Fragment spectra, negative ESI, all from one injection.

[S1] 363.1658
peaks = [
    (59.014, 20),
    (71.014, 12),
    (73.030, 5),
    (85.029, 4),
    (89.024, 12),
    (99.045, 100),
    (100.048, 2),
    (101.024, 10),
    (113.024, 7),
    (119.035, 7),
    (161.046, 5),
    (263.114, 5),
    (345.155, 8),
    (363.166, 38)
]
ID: Likely formula C16H28O9 ([M-H]-, ion C16H27O9-). (p = 0.95). CE 27.5.
Peak formulas, by exact mass: 59.014 = C2H3O2-; 71.014 = C3H3O2-; 73.030 = C3H5O2-; 85.029 = C4H5O2-; 89.024 = C3H5O3-; 99.045 = C5H7O2-; 101.024 = C4H5O3-; 113.024 = C5H5O3-; 119.035 = C4H7O4-; 161.046 = C6H9O5-; 263.114 = C11H19O7-; 363.166 = C16H27O9- (precursor)

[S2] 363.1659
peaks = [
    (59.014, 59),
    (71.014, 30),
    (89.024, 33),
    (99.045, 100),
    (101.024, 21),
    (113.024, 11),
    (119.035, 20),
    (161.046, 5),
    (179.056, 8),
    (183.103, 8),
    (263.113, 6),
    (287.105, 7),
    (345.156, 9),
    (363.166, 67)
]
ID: Likely formula C16H28O9 ([M-H]-, ion C16H27O9-). (p = 0.94). CE 27.5.
Peak formulas, by exact mass: 59.014 = C2H3O2-; 71.014 = C3H3O2-; 89.024 = C3H5O3-; 99.045 = C5H7O2-; 101.024 = C4H5O3-; 113.024 = C5H5O3-; 119.035 = C4H7O4-; 161.046 = C6H9O5-; 179.056 = C6H11O6-; 183.103 = C10H15O3-; 263.113 = C11H19O7-; 345.156 = C16H25O8-; 363.166 = C16H27O9- (precursor)

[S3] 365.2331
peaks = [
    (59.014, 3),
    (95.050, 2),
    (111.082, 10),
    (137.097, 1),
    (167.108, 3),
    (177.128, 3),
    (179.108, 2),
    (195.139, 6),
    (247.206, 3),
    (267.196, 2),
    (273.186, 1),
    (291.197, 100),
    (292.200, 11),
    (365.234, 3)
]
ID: The ion is C21H33O5-. Class: Fatty Acyls. (p = 1.00). CE 27.5.
Peak formulas, by exact mass: 111.082 = C7H11O-; 195.139 = C12H19O2-; 291.197 = C18H27O3-; 365.234 = C21H33O5- (precursor)

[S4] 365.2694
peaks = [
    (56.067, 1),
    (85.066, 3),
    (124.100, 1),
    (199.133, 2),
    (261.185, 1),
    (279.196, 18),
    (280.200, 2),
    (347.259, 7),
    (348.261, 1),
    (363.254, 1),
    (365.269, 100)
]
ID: The ion is C22H37O4-. (p = 1.00). CE 27.5.
Peak formulas, by exact mass: 85.066 = C5H9O-; 279.196 = C17H27O3-; 347.259 = C22H35O3-; 365.269 = C22H37O4- (precursor)

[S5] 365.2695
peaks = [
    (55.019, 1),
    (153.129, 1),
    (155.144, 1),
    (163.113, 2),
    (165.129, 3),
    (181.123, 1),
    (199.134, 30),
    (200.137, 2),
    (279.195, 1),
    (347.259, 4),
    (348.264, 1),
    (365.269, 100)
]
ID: The ion is C22H37O4-. (p = 1.00). CE 27.5.
Peak formulas, by exact mass: 163.113 = C11H15O-; 165.129 = C11H17O-; 181.123 = C11H17O2-; 199.134 = C11H19O3-; 347.259 = C22H35O3-; 365.269 = C22H37O4- (precursor)

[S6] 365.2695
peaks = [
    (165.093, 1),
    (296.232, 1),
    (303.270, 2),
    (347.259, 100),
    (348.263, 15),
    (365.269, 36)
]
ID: The ion is C22H37O4-. Class: Fatty Acyls. (p = 1.00). CE 27.5.
Peak formulas, by exact mass: 347.259 = C22H35O3-; 365.269 = C22H37O4- (precursor)

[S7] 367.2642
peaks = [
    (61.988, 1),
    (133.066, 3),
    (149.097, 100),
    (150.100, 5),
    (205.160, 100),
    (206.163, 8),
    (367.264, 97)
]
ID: Likely formula C25H36O2 ([M-H]-, ion C25H35O2-). Class: Benzene and substituted derivatives. (p = 1.00). CE 27.5.
Chance of each structure for C25H36O2 [M-H]-: CC(C)(C)CC(C)(C)c1ccc(O)c(Cc2cc(C(C)(C)C)ccc2O)c1 (in silico) 18%; CC(C)(C)c1cc(Cc2cccc(C(C)(C)C)c2O)c(O)c(C(C)(C)C)c1 4%; CC(C)(C)c1ccc(O)c(Cc2cc(C(C)(C)C)cc(C(C)(C)C)c2O)c1 (in silico) 3%; something else 75%
Peak formulas, by exact mass: 149.097 = C10H13O-; 205.160 = C14H21O-; 367.264 = C25H35O2- (precursor)

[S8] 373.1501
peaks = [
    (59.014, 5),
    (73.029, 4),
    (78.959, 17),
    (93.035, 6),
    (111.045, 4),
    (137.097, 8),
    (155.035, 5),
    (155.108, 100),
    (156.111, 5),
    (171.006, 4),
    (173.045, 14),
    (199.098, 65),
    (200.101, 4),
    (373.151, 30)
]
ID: Likely formula C17H26O9 ([M-H]-, ion C17H25O9-). Class: Organooxygen compounds. (p = 0.98). CE 27.5.
Peak formulas, by exact mass: 59.014 = C2H3O2-; 93.035 = C6H5O-; 137.097 = C9H13O-; 155.035 = C7H7O4-; 155.108 = C9H15O2-; 173.045 = C7H9O5-; 199.098 = C10H15O4-; 373.151 = C17H25O9- (precursor)

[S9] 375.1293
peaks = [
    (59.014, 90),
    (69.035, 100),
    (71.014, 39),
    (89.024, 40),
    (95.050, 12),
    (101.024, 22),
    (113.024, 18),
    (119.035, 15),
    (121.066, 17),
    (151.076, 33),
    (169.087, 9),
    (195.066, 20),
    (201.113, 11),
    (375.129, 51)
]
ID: Likely formula C16H24O10 ([M-H]-, ion C16H23O10-). Class: Prenol lipids. (p = 0.97). CE 27.5.
Chance of each structure for C16H24O10 [M-H]-: loganic acid, CC1C(O)CC2C(C(=O)O)=COC(OC3OC(CO)C(O)C(O)C3O)C21 30%; Demethylsecologanol, C=CC1C(OC2OC(CO)C(O)C(O)C2O)OC=C(C(=O)O)C1CCO 9%; Adoxosidic acid, O=C(O)C1=COC(OC2OC(CO)C(O)C(O)C2O)C2C(CO)CCC12 4%; something else 57%
Peak formulas, by exact mass: 59.014 = C2H3O2-; 69.035 = C4H5O-; 71.014 = C3H3O2-; 89.024 = C3H5O3-; 95.050 = C6H7O-; 101.024 = C4H5O3-; 113.024 = C5H5O3-; 119.035 = C4H7O4-; 121.066 = C8H9O-; 151.076 = C9H11O2-; 169.087 = C9H13O3-; 195.066 = C10H11O4-; 201.113 = C10H17O4-; 375.129 = C16H23O10- (precursor)

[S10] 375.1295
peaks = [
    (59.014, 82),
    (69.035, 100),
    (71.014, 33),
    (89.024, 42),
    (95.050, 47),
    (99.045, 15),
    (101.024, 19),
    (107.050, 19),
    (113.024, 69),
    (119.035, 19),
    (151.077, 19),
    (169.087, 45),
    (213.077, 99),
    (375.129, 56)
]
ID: Likely formula C16H24O10 ([M-H]-, ion C16H23O10-). Class: Prenol lipids. (p = 1.00). CE 27.5.
Chance of each structure for C16H24O10 [M-H]-: loganic acid, CC1C(O)CC2C(C(=O)O)=COC(OC3OC(CO)C(O)C(O)C3O)C21 30%; Demethylsecologanol, C=CC1C(OC2OC(CO)C(O)C(O)C2O)OC=C(C(=O)O)C1CCO 9%; Adoxosidic acid, O=C(O)C1=COC(OC2OC(CO)C(O)C(O)C2O)C2C(CO)CCC12 4%; something else 57%
Peak formulas, by exact mass: 59.014 = C2H3O2-; 69.035 = C4H5O-; 71.014 = C3H3O2-; 89.024 = C3H5O3-; 95.050 = C6H7O-; 99.045 = C5H7O2-; 101.024 = C4H5O3-; 107.050 = C7H7O-; 113.024 = C5H5O3-; 119.035 = C4H7O4-; 151.077 = C9H11O2-; 169.087 = C9H13O3-; 213.077 = C10H13O5-; 375.129 = C16H23O10- (precursor)

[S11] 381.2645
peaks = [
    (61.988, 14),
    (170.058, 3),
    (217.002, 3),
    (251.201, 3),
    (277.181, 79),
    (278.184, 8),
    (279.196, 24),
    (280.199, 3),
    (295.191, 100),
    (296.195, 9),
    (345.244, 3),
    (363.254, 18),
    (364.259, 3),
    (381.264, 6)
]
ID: The ion is C22H37O5-. Class: Fatty Acyls. (p = 1.00). CE 27.5.
Peak formulas, by exact mass: 277.181 = C17H25O3-; 279.196 = C17H27O3-; 295.191 = C17H27O4-; 363.254 = C22H35O4-; 381.264 = C22H37O5- (precursor)

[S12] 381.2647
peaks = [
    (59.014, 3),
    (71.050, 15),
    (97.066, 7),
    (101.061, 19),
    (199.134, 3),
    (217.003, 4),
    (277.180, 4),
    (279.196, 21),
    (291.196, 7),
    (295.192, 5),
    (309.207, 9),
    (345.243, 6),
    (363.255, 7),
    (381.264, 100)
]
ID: Likely formula C22H38O5 ([M-H]-, ion C22H37O5-). (p = 0.98). CE 27.5.
Chance of each structure for C22H38O5 [M-H]-: CCCC(O)C(O)c1oc(CCCCCCCCCCC(=O)O)c(C)c1C (in silico) 19%; CC(=O)C(C)CCC1OC2(CCC1C)CCC(C)C(C(C)CCC(=O)O)O2 6%; something else 75%
Peak formulas, by exact mass: 59.014 = C2H3O2-; 71.050 = C4H7O-; 97.066 = C6H9O-; 101.061 = C5H9O2-; 199.134 = C11H19O3-; 279.196 = C17H27O3-; 295.192 = C17H27O4-; 309.207 = C18H29O4-; 363.255 = C22H35O4-; 381.264 = C22H37O5- (precursor)

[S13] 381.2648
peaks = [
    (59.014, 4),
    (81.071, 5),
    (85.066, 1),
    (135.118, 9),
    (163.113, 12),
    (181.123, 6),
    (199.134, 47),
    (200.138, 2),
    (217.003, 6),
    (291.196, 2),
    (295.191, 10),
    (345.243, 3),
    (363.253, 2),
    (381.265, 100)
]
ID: Likely formula C22H38O5 ([M-H]-, ion C22H37O5-). (p = 0.96). CE 27.5.
Peak formulas, by exact mass: 59.014 = C2H3O2-; 81.071 = C6H9-; 135.118 = C10H15-; 163.113 = C11H15O-; 181.123 = C11H17O2-; 199.134 = C11H19O3-; 291.196 = C18H27O3-; 295.191 = C17H27O4-; 381.265 = C22H37O5- (precursor)

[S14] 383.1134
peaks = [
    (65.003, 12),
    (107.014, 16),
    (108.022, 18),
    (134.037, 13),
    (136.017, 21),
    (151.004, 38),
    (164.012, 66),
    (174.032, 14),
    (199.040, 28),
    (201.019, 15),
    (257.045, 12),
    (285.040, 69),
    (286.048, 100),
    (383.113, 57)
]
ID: Likely formula C21H20O7 ([M-H]-, ion C21H19O7-). (p = 1.00). CE 27.5.
Peak formulas, by exact mass: 65.003 = C4HO-; 108.022 = C6H4O2-•; 134.037 = C8H6O2-•; 136.017 = C7H4O3-•; 174.032 = C10H6O3-•; 199.040 = C12H7O3-; 257.045 = C14H9O5-; 285.040 = C15H9O6-; 286.048 = C15H10O6-•; 383.113 = C21H19O7- (precursor)

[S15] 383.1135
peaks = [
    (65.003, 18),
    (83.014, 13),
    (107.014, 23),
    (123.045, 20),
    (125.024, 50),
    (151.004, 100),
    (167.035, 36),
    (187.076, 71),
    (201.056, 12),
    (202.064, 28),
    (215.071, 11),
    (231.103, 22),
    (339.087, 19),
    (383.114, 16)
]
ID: Likely formula C21H20O7 ([M-H]-, ion C21H19O7-). (p = 1.00). CE 27.5.
Peak formulas, by exact mass: 65.003 = C4HO-; 83.014 = C4H3O2-; 123.045 = C7H7O2-; 125.024 = C6H5O3-; 167.035 = C8H7O4-; 187.076 = C12H11O2-; 201.056 = C12H9O3-; 202.064 = C12H10O3-•; 215.071 = C13H11O3-; 231.103 = C14H15O3-; 383.114 = C21H19O7- (precursor)

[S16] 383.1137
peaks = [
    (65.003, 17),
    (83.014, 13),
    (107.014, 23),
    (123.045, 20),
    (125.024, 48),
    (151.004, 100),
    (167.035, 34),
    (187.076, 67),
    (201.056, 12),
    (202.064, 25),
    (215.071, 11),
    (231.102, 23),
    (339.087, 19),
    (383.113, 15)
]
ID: Likely formula C21H20O7 ([M-H]-, ion C21H19O7-). (p = 1.00). CE 27.5.
Peak formulas, by exact mass: 65.003 = C4HO-; 83.014 = C4H3O2-; 123.045 = C7H7O2-; 125.024 = C6H5O3-; 167.035 = C8H7O4-; 187.076 = C12H11O2-; 201.056 = C12H9O3-; 202.064 = C12H10O3-•; 215.071 = C13H11O3-; 231.102 = C14H15O3-; 339.087 = C19H15O6-; 383.113 = C21H19O7- (precursor)

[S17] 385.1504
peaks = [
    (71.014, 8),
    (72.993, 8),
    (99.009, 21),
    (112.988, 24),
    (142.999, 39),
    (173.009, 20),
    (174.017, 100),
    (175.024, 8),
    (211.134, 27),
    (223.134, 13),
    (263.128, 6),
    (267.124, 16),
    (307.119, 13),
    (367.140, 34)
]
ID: Likely formula C18H26O9 ([M-H]-, ion C18H25O9-). (p = 0.98). CE 27.5.
Peak formulas, by exact mass: 71.014 = C3H3O2-; 72.993 = C2HO3-; 99.009 = C4H3O3-; 112.988 = C4HO4-; 142.999 = C5H3O5-; 173.009 = C6H5O6-; 174.017 = C6H6O6-•; 175.024 = C6H7O6-; 211.134 = C12H19O3-; 223.134 = C13H19O3-; 267.124 = C14H19O5-; 307.119 = C16H19O6-; 367.140 = C18H23O8-

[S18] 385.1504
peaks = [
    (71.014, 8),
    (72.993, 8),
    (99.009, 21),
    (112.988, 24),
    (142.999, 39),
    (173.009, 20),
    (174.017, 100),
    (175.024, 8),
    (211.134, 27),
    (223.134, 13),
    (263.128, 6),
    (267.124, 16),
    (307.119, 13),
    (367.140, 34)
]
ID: Likely formula C18H26O9 ([M-H]-, ion C18H25O9-). (p = 0.98). CE 27.5.
Peak formulas, by exact mass: 71.014 = C3H3O2-; 72.993 = C2HO3-; 99.009 = C4H3O3-; 112.988 = C4HO4-; 142.999 = C5H3O5-; 173.009 = C6H5O6-; 174.017 = C6H6O6-•; 175.024 = C6H7O6-; 211.134 = C12H19O3-; 223.134 = C13H19O3-; 267.124 = C14H19O5-; 307.119 = C16H19O6-; 367.140 = C18H23O8-

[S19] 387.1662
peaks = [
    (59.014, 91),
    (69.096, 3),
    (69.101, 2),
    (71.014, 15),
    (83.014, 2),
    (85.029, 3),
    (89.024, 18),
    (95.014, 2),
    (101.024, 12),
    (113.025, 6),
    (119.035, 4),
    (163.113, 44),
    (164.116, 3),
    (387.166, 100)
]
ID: Likely formula C18H28O9 ([M-H]-, ion C18H27O9-). Class: Fatty Acyls. (p = 0.98). CE 27.5.
Chance of each structure for C18H28O9 [M-H]-: 12:4+3O fatty acyl hexoside, O=C(O)CC1CCC(=O)C1CC=CCCOC1OC(CO)C(O)C(O)C1O 30%; CC=CC(CC1C(=O)CCC1CC(=O)O)OC1OC(CO)C(O)C(O)C1O 7%; beta-Glucopyranosyl-11-hydroxyjasmonic acid, CC(C=CCC1C(=O)CCC1CC(=O)O)OC1OC(CO)C(O)C(O)C1O 5%; O=C(O)CC1CCC(=O)C1CC=CCCOC1C(CO)OC(O)C(O)C1O 4%; CCC=CCC1C(=O)CC(OC2OC(CO)C(O)C(O)C2O)C1CC(=O)O 4%; something else 50%
Peak formulas, by exact mass: 59.014 = C2H3O2-; 71.014 = C3H3O2-; 89.024 = C3H5O3-; 101.024 = C4H5O3-; 113.025 = C5H5O3-; 119.035 = C4H7O4-; 163.113 = C11H15O-; 387.166 = C18H27O9- (precursor)

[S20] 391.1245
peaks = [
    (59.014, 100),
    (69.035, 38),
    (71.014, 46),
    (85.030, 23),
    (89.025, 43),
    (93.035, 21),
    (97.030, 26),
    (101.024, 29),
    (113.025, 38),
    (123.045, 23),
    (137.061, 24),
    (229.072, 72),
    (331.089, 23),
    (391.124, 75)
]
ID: Likely formula C16H24O11 ([M-H]-, ion C16H23O11-). (p = 0.99). CE 27.5.
Peak formulas, by exact mass: 59.014 = C2H3O2-; 69.035 = C4H5O-; 71.014 = C3H3O2-; 85.030 = C4H5O2-; 89.025 = C3H5O3-; 93.035 = C6H5O-; 97.030 = C5H5O2-; 101.024 = C4H5O3-; 113.025 = C5H5O3-; 123.045 = C7H7O2-; 137.061 = C8H9O2-; 229.072 = C10H13O6-; 391.124 = C16H23O11- (precursor)

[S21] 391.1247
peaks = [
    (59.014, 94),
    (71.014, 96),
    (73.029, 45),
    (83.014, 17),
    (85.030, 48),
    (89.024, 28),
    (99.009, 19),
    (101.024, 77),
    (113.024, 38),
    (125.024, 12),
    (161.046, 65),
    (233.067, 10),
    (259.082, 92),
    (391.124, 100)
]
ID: Likely formula C16H24O11 ([M-H]-, ion C16H23O11-). (p = 0.95). CE 27.5.
Peak formulas, by exact mass: 59.014 = C2H3O2-; 71.014 = C3H3O2-; 73.029 = C3H5O2-; 83.014 = C4H3O2-; 85.030 = C4H5O2-; 89.024 = C3H5O3-; 99.009 = C4H3O3-; 101.024 = C4H5O3-; 113.024 = C5H5O3-; 125.024 = C6H5O3-; 161.046 = C6H9O5-; 233.067 = C9H13O7-; 259.082 = C11H15O7-; 391.124 = C16H23O11- (precursor)

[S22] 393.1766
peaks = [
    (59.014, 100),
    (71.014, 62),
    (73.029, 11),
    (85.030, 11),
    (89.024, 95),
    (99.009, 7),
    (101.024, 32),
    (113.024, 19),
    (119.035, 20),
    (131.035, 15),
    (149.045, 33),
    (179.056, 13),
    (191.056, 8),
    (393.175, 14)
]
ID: The ion is C17H29O10-. Class: Fatty Acyls. (p = 1.00). CE 27.5.
Peak formulas, by exact mass: 59.014 = C2H3O2-; 71.014 = C3H3O2-; 73.029 = C3H5O2-; 85.030 = C4H5O2-; 89.024 = C3H5O3-; 99.009 = C4H3O3-; 101.024 = C4H5O3-; 113.024 = C5H5O3-; 119.035 = C4H7O4-; 131.035 = C5H7O4-; 149.045 = C5H9O5-; 179.056 = C6H11O6-; 191.056 = C7H11O6-; 393.175 = C17H29O10- (precursor)

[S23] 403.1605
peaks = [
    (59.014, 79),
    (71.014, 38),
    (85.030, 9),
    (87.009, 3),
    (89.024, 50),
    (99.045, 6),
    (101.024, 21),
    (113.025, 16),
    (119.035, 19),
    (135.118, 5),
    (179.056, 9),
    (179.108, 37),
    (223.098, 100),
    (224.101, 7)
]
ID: Likely formula C18H28O10 ([M-H]-, ion C18H27O10-). (p = 0.99). CE 27.5.
Peak formulas, by exact mass: 59.014 = C2H3O2-; 71.014 = C3H3O2-; 85.030 = C4H5O2-; 89.024 = C3H5O3-; 99.045 = C5H7O2-; 101.024 = C4H5O3-; 113.025 = C5H5O3-; 119.035 = C4H7O4-; 135.118 = C10H15-; 179.056 = C6H11O6-; 179.108 = C11H15O2-; 223.098 = C12H15O4-

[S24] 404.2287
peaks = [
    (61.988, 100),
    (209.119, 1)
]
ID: The ion is C19H34NO8-. (p = 0.93). CE 27.5.

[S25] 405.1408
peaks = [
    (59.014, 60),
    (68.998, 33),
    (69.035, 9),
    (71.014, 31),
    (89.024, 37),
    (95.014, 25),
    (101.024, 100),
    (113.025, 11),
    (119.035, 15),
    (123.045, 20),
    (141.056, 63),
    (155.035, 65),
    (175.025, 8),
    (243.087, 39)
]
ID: Likely formula C17H26O11 ([M-H]-, ion C17H25O11-). (p = 0.99). CE 27.5.
Chance of each structure for C17H26O11 [M-H]-: Morroniside, COC(=O)C1=COC(OC2OC(CO)C(O)C(O)C2O)C2C(C)OC(O)CC12 15%; something else 85%
Peak formulas, by exact mass: 59.014 = C2H3O2-; 68.998 = C3HO2-; 69.035 = C4H5O-; 71.014 = C3H3O2-; 89.024 = C3H5O3-; 95.014 = C5H3O2-; 101.024 = C4H5O3-; 113.025 = C5H5O3-; 119.035 = C4H7O4-; 123.045 = C7H7O2-; 141.056 = C7H9O3-; 155.035 = C7H7O4-; 175.025 = C6H7O6-; 243.087 = C11H15O6-

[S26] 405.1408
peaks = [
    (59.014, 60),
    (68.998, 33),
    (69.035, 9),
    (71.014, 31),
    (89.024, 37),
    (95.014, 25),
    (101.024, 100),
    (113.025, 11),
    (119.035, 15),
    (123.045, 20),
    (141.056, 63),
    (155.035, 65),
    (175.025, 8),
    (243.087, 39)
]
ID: Likely formula C17H26O11 ([M-H]-, ion C17H25O11-). (p = 0.99). CE 27.5.
Chance of each structure for C17H26O11 [M-H]-: Morroniside, COC(=O)C1=COC(OC2OC(CO)C(O)C(O)C2O)C2C(C)OC(O)CC12 15%; something else 85%
Peak formulas, by exact mass: 59.014 = C2H3O2-; 68.998 = C3HO2-; 69.035 = C4H5O-; 71.014 = C3H3O2-; 89.024 = C3H5O3-; 95.014 = C5H3O2-; 101.024 = C4H5O3-; 113.025 = C5H5O3-; 119.035 = C4H7O4-; 123.045 = C7H7O2-; 141.056 = C7H9O3-; 155.035 = C7H7O4-; 175.025 = C6H7O6-; 243.087 = C11H15O6-

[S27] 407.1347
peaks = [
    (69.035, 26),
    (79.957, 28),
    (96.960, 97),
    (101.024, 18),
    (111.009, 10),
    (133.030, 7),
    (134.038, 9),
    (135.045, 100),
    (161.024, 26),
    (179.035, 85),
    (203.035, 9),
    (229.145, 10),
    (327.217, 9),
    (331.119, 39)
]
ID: Likely formula C20H24O9 ([M-H]-, ion C20H23O9-). Class: Cinnamic acids and derivatives. (p = 0.96). CE 27.5.
Peak formulas, by exact mass: 69.035 = C4H5O-; 101.024 = C4H5O3-; 111.009 = C5H3O3-; 133.030 = C8H5O2-; 135.045 = C8H7O2-; 161.024 = C9H5O3-; 179.035 = C9H7O4-; 203.035 = C11H7O4-; 331.119 = C18H19O6-

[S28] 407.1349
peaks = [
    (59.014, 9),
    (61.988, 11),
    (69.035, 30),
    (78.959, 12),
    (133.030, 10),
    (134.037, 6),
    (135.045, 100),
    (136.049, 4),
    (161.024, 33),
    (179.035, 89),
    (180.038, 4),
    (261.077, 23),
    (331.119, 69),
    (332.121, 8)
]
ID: The ion is C20H23O9-. (p = 0.97). CE 27.5.
Peak formulas, by exact mass: 59.014 = C2H3O2-; 69.035 = C4H5O-; 133.030 = C8H5O2-; 135.045 = C8H7O2-; 161.024 = C9H5O3-; 179.035 = C9H7O4-; 261.077 = C14H13O5-; 331.119 = C18H19O6-

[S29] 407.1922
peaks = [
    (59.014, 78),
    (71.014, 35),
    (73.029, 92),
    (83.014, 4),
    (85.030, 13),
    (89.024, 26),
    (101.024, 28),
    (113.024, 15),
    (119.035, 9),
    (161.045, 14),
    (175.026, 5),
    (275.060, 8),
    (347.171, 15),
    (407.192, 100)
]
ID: The ion is C18H31O10-. (p = 1.00). CE 27.5.
Peak formulas, by exact mass: 59.014 = C2H3O2-; 71.014 = C3H3O2-; 73.029 = C3H5O2-; 83.014 = C4H3O2-; 85.030 = C4H5O2-; 89.024 = C3H5O3-; 101.024 = C4H5O3-; 113.024 = C5H5O3-; 119.035 = C4H7O4-; 161.045 = C6H9O5-; 175.026 = C6H7O6-; 347.171 = C16H27O8-; 407.192 = C18H31O10- (precursor)

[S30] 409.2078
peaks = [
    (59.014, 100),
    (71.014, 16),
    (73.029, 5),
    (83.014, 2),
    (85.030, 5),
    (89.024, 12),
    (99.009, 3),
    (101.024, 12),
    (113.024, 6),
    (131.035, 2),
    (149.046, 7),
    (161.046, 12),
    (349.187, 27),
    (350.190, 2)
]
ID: The ion is C18H33O10-. (p = 0.99). CE 27.5.
Peak formulas, by exact mass: 59.014 = C2H3O2-; 71.014 = C3H3O2-; 73.029 = C3H5O2-; 85.030 = C4H5O2-; 89.024 = C3H5O3-; 101.024 = C4H5O3-; 113.024 = C5H5O3-; 149.046 = C5H9O5-; 161.046 = C6H9O5-; 349.187 = C16H29O8-
